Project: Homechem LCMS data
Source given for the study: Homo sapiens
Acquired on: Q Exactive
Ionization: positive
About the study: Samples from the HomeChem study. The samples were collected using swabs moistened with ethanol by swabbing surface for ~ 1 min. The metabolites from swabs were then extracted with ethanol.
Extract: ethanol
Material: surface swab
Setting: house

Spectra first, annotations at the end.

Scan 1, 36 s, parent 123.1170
123.1168 80 C9H15+ (precursor)
105.0698 4
95.0856 40 C7H11+ loss of C2H4
95.0492 11
93.0700 5 C7H9+ loss of C2H6
81.0701 100 C6H9+ loss of C3H6
79.0545 12 C6H7+ loss of C3H8
Scan 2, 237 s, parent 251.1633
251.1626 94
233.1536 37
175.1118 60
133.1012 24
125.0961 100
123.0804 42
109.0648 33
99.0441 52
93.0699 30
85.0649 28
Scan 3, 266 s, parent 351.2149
351.2156 100 C18H32NaO5+ (precursor)
333.2063 12
137.1323 13 C10H17+
125.0964 7 C8H13O+
123.0804 9 C8H11O+
121.1011 7 C9H13+
107.0856 9 C8H11+
99.0438 11 C5H7O2+
95.0856 13 C7H11+
81.0700 10 C6H9+

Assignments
1 (123.1170): Composition C9H15+; not identified further.
2 (251.1633): Not annotated.
3 (351.2149): Composition C18H32NaO5+; not identified further. Another ion of the same compound would help confirm this. Confidence 0.91.
